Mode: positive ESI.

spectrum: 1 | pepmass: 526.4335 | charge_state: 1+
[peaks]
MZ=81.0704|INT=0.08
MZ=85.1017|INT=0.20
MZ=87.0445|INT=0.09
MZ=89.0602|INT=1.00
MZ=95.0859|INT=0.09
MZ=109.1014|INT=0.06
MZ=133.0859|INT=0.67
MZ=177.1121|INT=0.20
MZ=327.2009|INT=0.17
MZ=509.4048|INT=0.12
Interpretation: Likely formula C27H56O8 ([M+NH4]+, ion C27H60NO8+). Likely class: Organooxygen compounds. (p = 0.93). Observed at 343 s.
Annotated peaks: 81.0704 = C6H9+; 85.1017 = C6H13+; 87.0445 = C4H7O2+; 95.0859 = C7H11+; 109.1014 = C8H13+; 327.2009 = C14H31O8+; 509.4048 = C27H57O8+ (NH3 lost)
Chance of each structure for C27H56O8 [M+NH4]+: CCCCCCCCCCCCCOCCOCCOCCOCCOCCOCCOCCO, p=0.30; CC(C)CCCCCCCCCCOCCOCCOCCOCCOCCOCCOCCO, p=0.16; something else, p=0.54

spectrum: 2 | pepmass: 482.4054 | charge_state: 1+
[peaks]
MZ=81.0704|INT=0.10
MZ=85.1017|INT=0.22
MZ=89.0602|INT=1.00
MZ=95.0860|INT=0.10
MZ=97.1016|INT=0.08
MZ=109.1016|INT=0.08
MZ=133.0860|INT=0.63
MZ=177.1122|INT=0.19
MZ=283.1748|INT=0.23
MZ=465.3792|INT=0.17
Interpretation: Likely formula C25H52O7 ([M+NH4]+, ion C25H56NO7+). (p = 0.96). Observed at 344 s.
Annotated peaks: 81.0704 = C6H9+; 85.1017 = C6H13+; 95.0860 = C7H11+; 97.1016 = C7H13+; 109.1016 = C8H13+; 283.1748 = C12H27O7+; 465.3792 = C25H53O7+ (NH3 lost)
Chance of each structure for C25H52O7 [M+NH4]+: CCCCCCCCCCCCCOCCOCCOCCOCCOCCOCCO, p=0.30; CC(C)CCCCCCCCCCOCCOCCOCCOCCOCCOCCO, p=0.09; something else, p=0.61

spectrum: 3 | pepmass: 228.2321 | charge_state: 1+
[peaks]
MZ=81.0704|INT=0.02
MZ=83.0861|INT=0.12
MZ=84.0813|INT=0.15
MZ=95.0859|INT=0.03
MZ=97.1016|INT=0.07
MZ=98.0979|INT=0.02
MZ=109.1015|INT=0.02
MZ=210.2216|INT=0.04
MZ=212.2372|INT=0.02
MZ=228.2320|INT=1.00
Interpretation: Likely formula C14H29NO ([M+H]+, ion C14H30NO+). (p = 0.98). Observed at 345 s.
Annotated peaks: 81.0704 = C6H9+; 83.0861 = C6H11+; 84.0813 = C5H10N+; 95.0859 = C7H11+; 97.1016 = C7H13+; 109.1015 = C8H13+; 210.2216 = C14H28N+ (H2O lost); 228.2320 = precursor
Chance of each structure for C14H29NO [M+H]+: N-tetradecylidenehydroxylamine, CCCCCCCCCCCCCC=NO, p=0.19; something else, p=0.81

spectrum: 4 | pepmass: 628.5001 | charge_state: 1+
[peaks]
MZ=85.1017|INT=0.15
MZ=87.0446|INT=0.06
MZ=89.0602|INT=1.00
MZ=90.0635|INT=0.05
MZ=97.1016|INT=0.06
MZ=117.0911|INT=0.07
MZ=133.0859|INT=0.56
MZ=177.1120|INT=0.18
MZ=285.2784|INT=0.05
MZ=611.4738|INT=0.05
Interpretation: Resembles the [M+NH4]+ spectrum of Polidocanol (CCCCCCCCCCCCOCCOCCOCCOCCOCCOCCOCCOCCOCCO, m/z 600.4681); the precursor differs by +C2H4. Formula C32H66O10, [M+NH4]+. Suggests C2H4 more (chain two carbons longer, or two methyls). The formula is firmer than the structure. Observed at 345 s.
Annotated peaks: 85.1017 = C6H13+; 87.0446 = C4H7O2+; 89.0602 = C4H9O2+; 97.1016 = C7H13+; 117.0911 = C6H13O2+; 133.0859 = C6H13O3+; 177.1120 = C8H17O4+; 285.2784 = C18H37O2+; 611.4738 = C32H67O10+ (NH3 lost)

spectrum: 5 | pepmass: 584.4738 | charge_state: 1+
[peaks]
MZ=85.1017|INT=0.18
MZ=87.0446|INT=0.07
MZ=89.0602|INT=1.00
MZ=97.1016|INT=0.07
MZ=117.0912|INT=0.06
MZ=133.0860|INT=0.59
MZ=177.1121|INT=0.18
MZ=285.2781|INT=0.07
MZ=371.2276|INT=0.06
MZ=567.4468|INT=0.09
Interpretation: The ion is C30H66NO9+. (p = 1.00). Observed at 363 s.
Annotated peaks: 85.1017 = C6H13+; 87.0446 = C4H7O2+; 89.0602 = C4H9O2+; 97.1016 = C7H13+; 117.0912 = C6H13O2+; 133.0860 = C6H13O3+; 177.1121 = C8H17O4+; 285.2781 = C18H37O2+; 371.2276 = C16H35O9+; 567.4468 = C30H63O9+ (NH3 lost)

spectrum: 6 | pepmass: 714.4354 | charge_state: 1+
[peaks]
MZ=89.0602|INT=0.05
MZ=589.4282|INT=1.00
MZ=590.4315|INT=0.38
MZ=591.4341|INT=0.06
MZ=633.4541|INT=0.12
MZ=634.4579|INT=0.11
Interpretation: Unassigned. Observed at 365 s.

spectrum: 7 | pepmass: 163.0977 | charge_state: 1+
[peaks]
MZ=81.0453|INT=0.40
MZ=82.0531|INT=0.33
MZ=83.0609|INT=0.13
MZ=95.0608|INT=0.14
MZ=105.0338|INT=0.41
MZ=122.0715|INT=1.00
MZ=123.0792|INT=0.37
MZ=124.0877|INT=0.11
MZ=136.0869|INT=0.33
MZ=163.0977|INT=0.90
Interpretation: The ion is C8H11N4+. (p = 1.00). Observed at 367 s.
Annotated peaks: 81.0453 = C4H5N2+ (C4H6N2 lost); 83.0609 = C4H7N2+ (C4H4N2 lost); 95.0608 = C5H7N2+ (C3H4N2 lost); 122.0715 = C6H8N3+ (C2H3N lost); 124.0877 = C6H10N3+ (C2HN lost); 136.0869 = C7H10N3+ (HCN lost); 163.0977 = precursor

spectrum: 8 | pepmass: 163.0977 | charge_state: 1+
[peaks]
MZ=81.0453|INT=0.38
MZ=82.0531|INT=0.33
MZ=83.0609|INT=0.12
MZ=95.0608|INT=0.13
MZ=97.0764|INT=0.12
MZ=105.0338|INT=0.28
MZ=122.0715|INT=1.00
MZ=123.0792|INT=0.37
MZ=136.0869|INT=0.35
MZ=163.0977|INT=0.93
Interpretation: The ion is C8H11N4+. (p = 1.00). Observed at 374 s.
Annotated peaks: 81.0453 = C4H5N2+ (C4H6N2 lost); 83.0609 = C4H7N2+ (C4H4N2 lost); 95.0608 = C5H7N2+ (C3H4N2 lost); 97.0764 = C5H9N2+ (C3H2N2 lost); 122.0715 = C6H8N3+ (C2H3N lost); 136.0869 = C7H10N3+ (HCN lost); 163.0977 = precursor

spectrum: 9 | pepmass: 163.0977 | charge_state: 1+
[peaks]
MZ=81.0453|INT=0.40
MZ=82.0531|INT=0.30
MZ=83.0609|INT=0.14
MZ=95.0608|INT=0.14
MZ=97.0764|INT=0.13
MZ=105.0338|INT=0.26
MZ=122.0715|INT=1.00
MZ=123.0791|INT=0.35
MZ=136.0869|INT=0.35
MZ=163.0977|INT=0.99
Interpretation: The ion is C8H11N4+. (p = 1.00). Observed at 381 s.
Annotated peaks: 81.0453 = C4H5N2+ (C4H6N2 lost); 83.0609 = C4H7N2+ (C4H4N2 lost); 95.0608 = C5H7N2+ (C3H4N2 lost); 97.0764 = C5H9N2+ (C3H2N2 lost); 122.0715 = C6H8N3+ (C2H3N lost); 136.0869 = C7H10N3+ (HCN lost); 163.0977 = precursor

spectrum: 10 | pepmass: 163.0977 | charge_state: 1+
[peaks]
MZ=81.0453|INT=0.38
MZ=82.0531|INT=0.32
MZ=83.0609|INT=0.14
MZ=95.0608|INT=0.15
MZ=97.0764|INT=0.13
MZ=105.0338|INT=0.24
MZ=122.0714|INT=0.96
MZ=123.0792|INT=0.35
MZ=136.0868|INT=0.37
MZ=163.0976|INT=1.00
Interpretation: The ion is C8H11N4+. (p = 1.00). Observed at 387 s.
Annotated peaks: 81.0453 = C4H5N2+ (C4H6N2 lost); 83.0609 = C4H7N2+ (C4H4N2 lost); 95.0608 = C5H7N2+ (C3H4N2 lost); 97.0764 = C5H9N2+ (C3H2N2 lost); 122.0714 = C6H8N3+ (C2H3N lost); 136.0868 = C7H10N3+ (HCN lost); 163.0976 = precursor

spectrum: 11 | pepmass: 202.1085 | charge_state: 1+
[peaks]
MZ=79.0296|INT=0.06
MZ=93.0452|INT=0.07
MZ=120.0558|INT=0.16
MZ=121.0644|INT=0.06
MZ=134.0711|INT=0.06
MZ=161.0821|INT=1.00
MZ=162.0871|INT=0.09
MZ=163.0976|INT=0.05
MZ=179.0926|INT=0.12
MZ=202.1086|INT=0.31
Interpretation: The ion is C10H12N5+. (p = 0.99). Observed at 388 s.
Annotated peaks: 79.0296 = C4H3N2+; 93.0452 = C5H5N2+; 120.0558 = C6H6N3+ (C4H6N2 lost); 134.0711 = C7H8N3+ (C3H4N2 lost); 161.0821 = C8H9N4+ (C2H3N lost); 163.0976 = C8H11N4+ (C2HN lost); 202.1086 = precursor

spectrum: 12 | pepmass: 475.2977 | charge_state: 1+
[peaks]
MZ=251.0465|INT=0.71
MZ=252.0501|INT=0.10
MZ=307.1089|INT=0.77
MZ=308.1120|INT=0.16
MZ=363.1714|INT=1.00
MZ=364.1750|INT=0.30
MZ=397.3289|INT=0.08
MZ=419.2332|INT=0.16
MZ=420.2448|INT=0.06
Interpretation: Likely formula C28H43O4P ([M+H]+, ion C28H44O4P+). (p = 0.90). Observed at 393 s.
Annotated peaks: 251.0465 = C12H12O4P+; 307.1089 = C16H20O4P+; 363.1714 = C20H28O4P+; 419.2332 = C24H36O4P+ (C4H8 lost)
Chance of each structure for C28H43O4P [M+H]+: bis(2,4-ditert-butylphenyl) hydrogen phosphate, CC(C)(C)c1ccc(OP(=O)(O)Oc2ccc(C(C)(C)C)cc2C(C)(C)C)c(C(C)(C)C)c1, p=0.30; bis(2,6-ditert-butylphenyl) hydrogen phosphate, CC(C)(C)c1cccc(C(C)(C)C)c1OP(=O)(O)Oc1c(C(C)(C)C)cccc1C(C)(C)C, p=0.07; CC(C)(C)CC(C)(C)c1ccc(OP(=O)(O)Oc2ccc(C(C)(C)CC(C)(C)C)cc2)cc1, p=0.04; bis(3,5-ditert-butylphenyl) hydrogen phosphate, CC(C)(C)c1cc(OP(=O)(O)Oc2cc(C(C)(C)C)cc(C(C)(C)C)c2)cc(C(C)(C)C)c1, p=0.03; something else, p=0.56

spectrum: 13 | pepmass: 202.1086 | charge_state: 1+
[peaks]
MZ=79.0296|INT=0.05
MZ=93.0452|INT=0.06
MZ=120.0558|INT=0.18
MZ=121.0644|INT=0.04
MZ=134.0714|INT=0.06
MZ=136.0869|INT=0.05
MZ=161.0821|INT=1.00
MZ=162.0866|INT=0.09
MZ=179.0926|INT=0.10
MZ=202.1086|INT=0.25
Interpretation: The ion is C10H12N5+. (p = 0.99). Observed at 394 s.
Annotated peaks: 79.0296 = C4H3N2+; 93.0452 = C5H5N2+; 120.0558 = C6H6N3+ (C4H6N2 lost); 134.0714 = C7H8N3+ (C3H4N2 lost); 136.0869 = C7H10N3+ (C3H2N2 lost); 161.0821 = C8H9N4+ (C2H3N lost); 202.1086 = precursor

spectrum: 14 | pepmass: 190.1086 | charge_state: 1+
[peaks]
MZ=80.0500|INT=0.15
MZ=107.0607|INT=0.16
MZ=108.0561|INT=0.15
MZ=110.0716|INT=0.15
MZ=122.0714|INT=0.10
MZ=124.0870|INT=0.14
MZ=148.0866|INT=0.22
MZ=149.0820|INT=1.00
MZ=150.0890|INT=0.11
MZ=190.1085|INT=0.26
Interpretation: The ion is C9H12N5+. (p = 0.97). Observed at 395 s.
Annotated peaks: 80.0500 = C5H6N+; 107.0607 = C6H7N2+ (C3H5N3 lost); 108.0561 = C5H6N3+ (C4H6N2 lost); 110.0716 = C5H8N3+ (C4H4N2 lost); 122.0714 = C6H8N3+ (C3H4N2 lost); 124.0870 = C6H10N3+ (C3H2N2 lost); 148.0866 = C8H10N3+ (CH2N2 lost); 149.0820 = C7H9N4+ (C2H3N lost); 190.1085 = precursor

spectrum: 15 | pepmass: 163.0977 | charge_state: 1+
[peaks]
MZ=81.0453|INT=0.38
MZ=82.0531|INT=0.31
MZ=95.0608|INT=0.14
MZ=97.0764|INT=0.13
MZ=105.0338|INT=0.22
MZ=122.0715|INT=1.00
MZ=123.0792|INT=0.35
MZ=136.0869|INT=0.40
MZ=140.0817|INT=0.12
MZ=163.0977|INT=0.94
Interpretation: The ion is C8H11N4+. (p = 1.00). Observed at 400 s.
Annotated peaks: 81.0453 = C4H5N2+ (C4H6N2 lost); 95.0608 = C5H7N2+ (C3H4N2 lost); 97.0764 = C5H9N2+ (C3H2N2 lost); 122.0715 = C6H8N3+ (C2H3N lost); 136.0869 = C7H10N3+ (HCN lost); 163.0977 = precursor

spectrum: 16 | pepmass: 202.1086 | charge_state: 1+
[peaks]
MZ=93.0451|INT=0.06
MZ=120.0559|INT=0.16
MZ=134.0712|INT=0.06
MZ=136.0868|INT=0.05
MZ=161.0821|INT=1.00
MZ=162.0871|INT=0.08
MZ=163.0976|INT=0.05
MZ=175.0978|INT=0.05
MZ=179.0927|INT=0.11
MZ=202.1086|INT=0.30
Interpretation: The ion is C10H12N5+. (p = 0.99). Observed at 400 s.
Annotated peaks: 93.0451 = C5H5N2+; 120.0559 = C6H6N3+ (C4H6N2 lost); 134.0712 = C7H8N3+ (C3H4N2 lost); 136.0868 = C7H10N3+ (C3H2N2 lost); 161.0821 = C8H9N4+ (C2H3N lost); 163.0976 = C8H11N4+ (C2HN lost); 175.0978 = C9H11N4+ (HCN lost); 202.1086 = precursor

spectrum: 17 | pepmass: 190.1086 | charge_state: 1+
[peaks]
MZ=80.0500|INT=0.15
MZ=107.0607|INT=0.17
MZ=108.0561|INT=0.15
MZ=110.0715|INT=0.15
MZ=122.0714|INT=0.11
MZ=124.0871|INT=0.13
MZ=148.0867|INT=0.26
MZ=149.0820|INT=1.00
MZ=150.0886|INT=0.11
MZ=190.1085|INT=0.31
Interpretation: The ion is C9H12N5+. (p = 0.97). Observed at 401 s.
Annotated peaks: 80.0500 = C5H6N+; 107.0607 = C6H7N2+ (C3H5N3 lost); 108.0561 = C5H6N3+ (C4H6N2 lost); 110.0715 = C5H8N3+ (C4H4N2 lost); 122.0714 = C6H8N3+ (C3H4N2 lost); 124.0871 = C6H10N3+ (C3H2N2 lost); 148.0867 = C8H10N3+ (CH2N2 lost); 149.0820 = C7H9N4+ (C2H3N lost); 190.1085 = precursor

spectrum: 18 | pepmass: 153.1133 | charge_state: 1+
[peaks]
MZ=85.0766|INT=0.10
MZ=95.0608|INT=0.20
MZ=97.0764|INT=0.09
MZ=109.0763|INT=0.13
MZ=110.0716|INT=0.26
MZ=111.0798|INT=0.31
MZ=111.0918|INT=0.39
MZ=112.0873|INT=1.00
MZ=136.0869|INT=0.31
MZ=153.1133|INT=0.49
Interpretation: The ion is C7H13N4+. (p = 1.00). Observed at 402 s.
Annotated peaks: 85.0766 = C4H9N2+ (C3H4N2 lost); 95.0608 = C5H7N2+ (C2H6N2 lost); 97.0764 = C5H9N2+ (C2H4N2 lost); 109.0763 = C6H9N2+ (CH4N2 lost); 110.0716 = C5H8N3+ (C2H5N lost); 111.0918 = C6H11N2+ (CH2N2 lost); 112.0873 = C5H10N3+ (C2H3N lost); 136.0869 = C7H10N3+ (NH3 lost); 153.1133 = precursor

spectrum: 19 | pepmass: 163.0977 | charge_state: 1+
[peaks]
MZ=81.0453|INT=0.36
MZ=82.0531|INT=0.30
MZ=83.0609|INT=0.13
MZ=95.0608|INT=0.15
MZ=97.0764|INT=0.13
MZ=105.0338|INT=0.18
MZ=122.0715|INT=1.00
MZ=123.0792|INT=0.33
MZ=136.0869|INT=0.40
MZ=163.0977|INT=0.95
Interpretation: The ion is C8H11N4+. (p = 1.00). Observed at 407 s.
Annotated peaks: 81.0453 = C4H5N2+ (C4H6N2 lost); 83.0609 = C4H7N2+ (C4H4N2 lost); 95.0608 = C5H7N2+ (C3H4N2 lost); 97.0764 = C5H9N2+ (C3H2N2 lost); 122.0715 = C6H8N3+ (C2H3N lost); 136.0869 = C7H10N3+ (HCN lost); 163.0977 = precursor

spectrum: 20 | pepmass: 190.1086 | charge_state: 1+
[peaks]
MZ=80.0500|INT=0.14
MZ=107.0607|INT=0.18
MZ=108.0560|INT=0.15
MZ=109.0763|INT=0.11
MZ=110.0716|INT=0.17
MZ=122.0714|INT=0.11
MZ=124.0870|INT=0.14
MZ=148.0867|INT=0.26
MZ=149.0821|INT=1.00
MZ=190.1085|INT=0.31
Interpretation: The ion is C9H12N5+. (p = 0.97). Observed at 408 s.
Annotated peaks: 80.0500 = C5H6N+; 107.0607 = C6H7N2+ (C3H5N3 lost); 108.0560 = C5H6N3+ (C4H6N2 lost); 109.0763 = C6H9N2+ (C3H3N3 lost); 110.0716 = C5H8N3+ (C4H4N2 lost); 122.0714 = C6H8N3+ (C3H4N2 lost); 124.0870 = C6H10N3+ (C3H2N2 lost); 148.0867 = C8H10N3+ (CH2N2 lost); 149.0821 = C7H9N4+ (C2H3N lost); 190.1085 = precursor

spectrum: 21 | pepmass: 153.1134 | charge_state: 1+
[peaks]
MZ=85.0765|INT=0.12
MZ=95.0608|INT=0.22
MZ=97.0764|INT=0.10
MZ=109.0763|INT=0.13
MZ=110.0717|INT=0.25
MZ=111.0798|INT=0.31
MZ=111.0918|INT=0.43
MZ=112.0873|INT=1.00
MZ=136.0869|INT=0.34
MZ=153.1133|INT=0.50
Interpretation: The ion is C7H13N4+. (p = 1.00). Observed at 408 s.
Annotated peaks: 85.0765 = C4H9N2+ (C3H4N2 lost); 95.0608 = C5H7N2+ (C2H6N2 lost); 97.0764 = C5H9N2+ (C2H4N2 lost); 109.0763 = C6H9N2+ (CH4N2 lost); 110.0717 = C5H8N3+ (C2H5N lost); 111.0918 = C6H11N2+ (CH2N2 lost); 112.0873 = C5H10N3+ (C2H3N lost); 136.0869 = C7H10N3+ (NH3 lost); 153.1133 = precursor

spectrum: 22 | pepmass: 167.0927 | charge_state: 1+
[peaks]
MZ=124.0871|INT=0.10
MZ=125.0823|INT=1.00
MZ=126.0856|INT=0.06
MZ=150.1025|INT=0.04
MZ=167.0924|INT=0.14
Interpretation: The ion is C7H11N4O+. (p = 0.98). Observed at 412 s.
Annotated peaks: 124.0871 = C6H10N3+ (HNCO lost); 125.0823 = C5H9N4+ (C2H2O lost); 167.0924 = precursor

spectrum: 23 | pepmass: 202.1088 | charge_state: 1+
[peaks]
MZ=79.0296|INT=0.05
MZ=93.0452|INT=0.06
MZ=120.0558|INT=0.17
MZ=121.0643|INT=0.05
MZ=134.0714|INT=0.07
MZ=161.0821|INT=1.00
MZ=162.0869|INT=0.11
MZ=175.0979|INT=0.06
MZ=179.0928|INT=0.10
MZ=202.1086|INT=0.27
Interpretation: The ion is C10H12N5+. (p = 0.99). Observed at 412 s.
Annotated peaks: 79.0296 = C4H3N2+; 93.0452 = C5H5N2+; 120.0558 = C6H6N3+ (C4H6N2 lost); 134.0714 = C7H8N3+ (C3H4N2 lost); 161.0821 = C8H9N4+ (C2H3N lost); 175.0979 = C9H11N4+ (HCN lost); 202.1086 = precursor

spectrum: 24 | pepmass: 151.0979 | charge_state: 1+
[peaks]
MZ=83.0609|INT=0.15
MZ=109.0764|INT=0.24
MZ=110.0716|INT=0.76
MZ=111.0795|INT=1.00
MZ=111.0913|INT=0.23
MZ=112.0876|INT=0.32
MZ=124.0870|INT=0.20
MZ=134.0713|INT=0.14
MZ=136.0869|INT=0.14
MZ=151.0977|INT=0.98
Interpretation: The ion is C7H11N4+. (p = 0.99). Observed at 412 s.
Annotated peaks: 83.0609 = C4H7N2+ (C3H4N2 lost); 109.0764 = C6H9N2+ (CH2N2 lost); 110.0716 = C5H8N3+ (C2H3N lost); 111.0913 = C6H11N2+ (CN2 lost); 112.0876 = C5H10N3+ (C2HN lost); 124.0870 = C6H10N3+ (HCN lost); 134.0713 = C7H8N3+ (NH3 lost); 151.0977 = precursor

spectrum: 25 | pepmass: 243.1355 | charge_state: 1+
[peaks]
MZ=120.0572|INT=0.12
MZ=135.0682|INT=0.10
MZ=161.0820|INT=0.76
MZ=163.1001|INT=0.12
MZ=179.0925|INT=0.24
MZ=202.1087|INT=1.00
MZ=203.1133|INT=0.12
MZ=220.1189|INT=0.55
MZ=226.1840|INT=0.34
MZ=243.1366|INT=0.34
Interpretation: The ion is C12H15N6+. Another ion of the same compound would help confirm this. (p = 0.97). Observed at 413 s.
Annotated peaks: 161.0820 = C8H9N4+ (C4H6N2 lost); 202.1087 = C10H12N5+ (C2H3N lost); 243.1366 = precursor

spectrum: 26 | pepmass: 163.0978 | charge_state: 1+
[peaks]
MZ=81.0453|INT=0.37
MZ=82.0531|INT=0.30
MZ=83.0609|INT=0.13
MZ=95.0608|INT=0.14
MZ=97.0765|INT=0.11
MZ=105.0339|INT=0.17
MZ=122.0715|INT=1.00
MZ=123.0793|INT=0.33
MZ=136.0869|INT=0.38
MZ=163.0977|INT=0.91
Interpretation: The ion is C8H11N4+. (p = 1.00). Observed at 413 s.
Annotated peaks: 81.0453 = C4H5N2+ (C4H6N2 lost); 83.0609 = C4H7N2+ (C4H4N2 lost); 95.0608 = C5H7N2+ (C3H4N2 lost); 97.0765 = C5H9N2+ (C3H2N2 lost); 122.0715 = C6H8N3+ (C2H3N lost); 136.0869 = C7H10N3+ (HCN lost); 163.0977 = precursor

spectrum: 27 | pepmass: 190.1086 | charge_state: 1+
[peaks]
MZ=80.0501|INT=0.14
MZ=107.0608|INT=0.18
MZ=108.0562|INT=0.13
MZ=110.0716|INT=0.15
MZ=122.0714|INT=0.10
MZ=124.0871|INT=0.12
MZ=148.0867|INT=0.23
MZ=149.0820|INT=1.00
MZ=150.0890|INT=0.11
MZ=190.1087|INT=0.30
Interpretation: The ion is C9H12N5+. (p = 0.97). Observed at 414 s.
Annotated peaks: 80.0501 = C5H6N+; 107.0608 = C6H7N2+ (C3H5N3 lost); 108.0562 = C5H6N3+ (C4H6N2 lost); 110.0716 = C5H8N3+ (C4H4N2 lost); 122.0714 = C6H8N3+ (C3H4N2 lost); 124.0871 = C6H10N3+ (C3H2N2 lost); 148.0867 = C8H10N3+ (CH2N2 lost); 149.0820 = C7H9N4+ (C2H3N lost); 190.1087 = precursor

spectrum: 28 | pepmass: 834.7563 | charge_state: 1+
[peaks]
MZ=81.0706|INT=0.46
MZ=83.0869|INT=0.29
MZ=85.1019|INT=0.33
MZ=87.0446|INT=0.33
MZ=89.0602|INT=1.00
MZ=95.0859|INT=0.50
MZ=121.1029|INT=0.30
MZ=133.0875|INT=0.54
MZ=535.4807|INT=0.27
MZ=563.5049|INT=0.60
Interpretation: Tentative composition C52H100NO6+. Observed at 417 s.
Annotated peaks: 81.0706 = C6H9+; 85.1019 = C6H13+; 87.0446 = C4H7O2+; 95.0859 = C7H11+; 563.5049 = C36H67O4+

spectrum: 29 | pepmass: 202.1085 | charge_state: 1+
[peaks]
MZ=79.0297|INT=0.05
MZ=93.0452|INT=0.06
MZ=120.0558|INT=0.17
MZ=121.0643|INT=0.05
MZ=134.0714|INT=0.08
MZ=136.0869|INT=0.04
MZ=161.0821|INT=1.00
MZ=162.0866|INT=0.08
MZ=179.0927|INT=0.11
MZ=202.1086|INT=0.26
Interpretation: The ion is C10H12N5+. (p = 0.99). Observed at 418 s.
Annotated peaks: 79.0297 = C4H3N2+; 93.0452 = C5H5N2+; 120.0558 = C6H6N3+ (C4H6N2 lost); 134.0714 = C7H8N3+ (C3H4N2 lost); 136.0869 = C7H10N3+ (C3H2N2 lost); 161.0821 = C8H9N4+ (C2H3N lost); 202.1086 = precursor

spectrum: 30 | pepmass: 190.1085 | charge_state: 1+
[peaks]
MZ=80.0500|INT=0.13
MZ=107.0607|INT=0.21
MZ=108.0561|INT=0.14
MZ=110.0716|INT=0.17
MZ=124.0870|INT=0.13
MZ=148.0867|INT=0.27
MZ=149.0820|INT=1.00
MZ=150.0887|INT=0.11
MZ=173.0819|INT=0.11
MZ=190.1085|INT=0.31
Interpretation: The ion is C9H12N5+. (p = 0.97). Observed at 420 s.
Annotated peaks: 80.0500 = C5H6N+; 107.0607 = C6H7N2+ (C3H5N3 lost); 108.0561 = C5H6N3+ (C4H6N2 lost); 110.0716 = C5H8N3+ (C4H4N2 lost); 124.0870 = C6H10N3+ (C3H2N2 lost); 148.0867 = C8H10N3+ (CH2N2 lost); 149.0820 = C7H9N4+ (C2H3N lost); 173.0819 = C9H9N4+ (NH3 lost); 190.1085 = precursor

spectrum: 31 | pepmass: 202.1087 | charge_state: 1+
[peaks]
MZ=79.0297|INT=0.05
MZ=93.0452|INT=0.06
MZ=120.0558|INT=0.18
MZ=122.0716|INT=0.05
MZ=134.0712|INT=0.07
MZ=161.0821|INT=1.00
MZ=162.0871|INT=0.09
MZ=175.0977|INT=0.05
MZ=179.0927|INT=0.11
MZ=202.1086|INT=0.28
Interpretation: The ion is C10H12N5+. (p = 0.99). Observed at 424 s.
Annotated peaks: 79.0297 = C4H3N2+; 93.0452 = C5H5N2+; 120.0558 = C6H6N3+ (C4H6N2 lost); 122.0716 = C6H8N3+ (C4H4N2 lost); 134.0712 = C7H8N3+ (C3H4N2 lost); 161.0821 = C8H9N4+ (C2H3N lost); 175.0977 = C9H11N4+ (HCN lost); 202.1086 = precursor

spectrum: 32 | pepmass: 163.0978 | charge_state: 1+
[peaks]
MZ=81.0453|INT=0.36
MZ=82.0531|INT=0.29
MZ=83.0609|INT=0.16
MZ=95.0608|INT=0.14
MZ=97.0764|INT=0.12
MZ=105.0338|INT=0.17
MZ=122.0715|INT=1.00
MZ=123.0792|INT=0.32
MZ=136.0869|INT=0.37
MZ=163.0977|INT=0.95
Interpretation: The ion is C8H11N4+. (p = 1.00). Observed at 425 s.
Annotated peaks: 81.0453 = C4H5N2+ (C4H6N2 lost); 83.0609 = C4H7N2+ (C4H4N2 lost); 95.0608 = C5H7N2+ (C3H4N2 lost); 97.0764 = C5H9N2+ (C3H2N2 lost); 122.0715 = C6H8N3+ (C2H3N lost); 136.0869 = C7H10N3+ (HCN lost); 163.0977 = precursor

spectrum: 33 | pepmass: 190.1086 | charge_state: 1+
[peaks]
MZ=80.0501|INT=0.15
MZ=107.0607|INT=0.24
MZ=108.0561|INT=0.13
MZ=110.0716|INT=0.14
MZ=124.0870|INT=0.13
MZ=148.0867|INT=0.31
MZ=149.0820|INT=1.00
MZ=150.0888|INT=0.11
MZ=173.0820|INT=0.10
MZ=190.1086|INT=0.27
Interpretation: The ion is C9H12N5+. (p = 0.97). Observed at 426 s.
Annotated peaks: 80.0501 = C5H6N+; 107.0607 = C6H7N2+ (C3H5N3 lost); 108.0561 = C5H6N3+ (C4H6N2 lost); 110.0716 = C5H8N3+ (C4H4N2 lost); 124.0870 = C6H10N3+ (C3H2N2 lost); 148.0867 = C8H10N3+ (CH2N2 lost); 149.0820 = C7H9N4+ (C2H3N lost); 173.0820 = C9H9N4+ (NH3 lost); 190.1086 = precursor

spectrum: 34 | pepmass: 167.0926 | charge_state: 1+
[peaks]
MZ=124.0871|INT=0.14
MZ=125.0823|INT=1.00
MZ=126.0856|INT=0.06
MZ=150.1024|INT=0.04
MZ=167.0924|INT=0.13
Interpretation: The ion is C7H11N4O+. (p = 0.98). Observed at 427 s.
Annotated peaks: 124.0871 = C6H10N3+ (HNCO lost); 125.0823 = C5H9N4+ (C2H2O lost); 167.0924 = precursor

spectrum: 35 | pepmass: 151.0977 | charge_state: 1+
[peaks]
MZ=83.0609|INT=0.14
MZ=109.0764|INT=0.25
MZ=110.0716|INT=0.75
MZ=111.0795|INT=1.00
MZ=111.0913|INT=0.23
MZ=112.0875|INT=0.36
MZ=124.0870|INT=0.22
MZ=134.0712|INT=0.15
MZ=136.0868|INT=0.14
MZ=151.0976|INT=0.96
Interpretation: The ion is C7H11N4+. (p = 0.99). Observed at 427 s.
Annotated peaks: 83.0609 = C4H7N2+ (C3H4N2 lost); 109.0764 = C6H9N2+ (CH2N2 lost); 110.0716 = C5H8N3+ (C2H3N lost); 111.0913 = C6H11N2+ (CN2 lost); 112.0875 = C5H10N3+ (C2HN lost); 124.0870 = C6H10N3+ (HCN lost); 134.0712 = C7H8N3+ (NH3 lost); 151.0976 = precursor

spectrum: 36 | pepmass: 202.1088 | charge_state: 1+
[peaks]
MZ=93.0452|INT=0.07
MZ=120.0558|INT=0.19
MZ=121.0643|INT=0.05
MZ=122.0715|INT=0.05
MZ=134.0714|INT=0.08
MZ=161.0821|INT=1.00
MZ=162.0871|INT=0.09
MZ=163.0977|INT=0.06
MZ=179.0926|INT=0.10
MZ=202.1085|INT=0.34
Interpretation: The ion is C10H12N5+. (p = 0.99). Observed at 430 s.
Annotated peaks: 93.0452 = C5H5N2+; 120.0558 = C6H6N3+ (C4H6N2 lost); 122.0715 = C6H8N3+ (C4H4N2 lost); 134.0714 = C7H8N3+ (C3H4N2 lost); 161.0821 = C8H9N4+ (C2H3N lost); 163.0977 = C8H11N4+ (C2HN lost); 202.1085 = precursor

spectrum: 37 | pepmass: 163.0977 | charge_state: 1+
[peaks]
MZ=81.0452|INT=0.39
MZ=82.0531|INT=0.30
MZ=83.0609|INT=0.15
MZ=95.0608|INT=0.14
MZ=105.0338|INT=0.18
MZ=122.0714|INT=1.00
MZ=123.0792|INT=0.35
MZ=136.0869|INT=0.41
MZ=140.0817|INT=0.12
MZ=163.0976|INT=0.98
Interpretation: The ion is C8H11N4+. (p = 1.00). Observed at 431 s.
Annotated peaks: 81.0452 = C4H5N2+ (C4H6N2 lost); 83.0609 = C4H7N2+ (C4H4N2 lost); 95.0608 = C5H7N2+ (C3H4N2 lost); 122.0714 = C6H8N3+ (C2H3N lost); 136.0869 = C7H10N3+ (HCN lost); 163.0976 = precursor

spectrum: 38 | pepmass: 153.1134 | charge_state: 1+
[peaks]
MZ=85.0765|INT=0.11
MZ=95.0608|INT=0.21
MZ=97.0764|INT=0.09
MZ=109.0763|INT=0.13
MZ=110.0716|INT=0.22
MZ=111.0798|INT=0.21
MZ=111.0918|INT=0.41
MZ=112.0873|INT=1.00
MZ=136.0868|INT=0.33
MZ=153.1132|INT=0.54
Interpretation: The ion is C7H13N4+. (p = 1.00). Observed at 433 s.
Annotated peaks: 85.0765 = C4H9N2+ (C3H4N2 lost); 95.0608 = C5H7N2+ (C2H6N2 lost); 97.0764 = C5H9N2+ (C2H4N2 lost); 109.0763 = C6H9N2+ (CH4N2 lost); 110.0716 = C5H8N3+ (C2H5N lost); 111.0918 = C6H11N2+ (CH2N2 lost); 112.0873 = C5H10N3+ (C2H3N lost); 136.0868 = C7H10N3+ (NH3 lost); 153.1132 = precursor

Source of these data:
Source given for the study: Bike
Instrument: Q Exactive
Preparation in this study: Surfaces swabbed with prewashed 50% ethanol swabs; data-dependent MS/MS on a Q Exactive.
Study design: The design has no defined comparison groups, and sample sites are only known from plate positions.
This injection: setting: bike and helmet surfaces; extract: 50% ethanol swab; material: swab of bike, helmet or lock surface
Project: Wide MS Course Human Habitat Group 1
Accession: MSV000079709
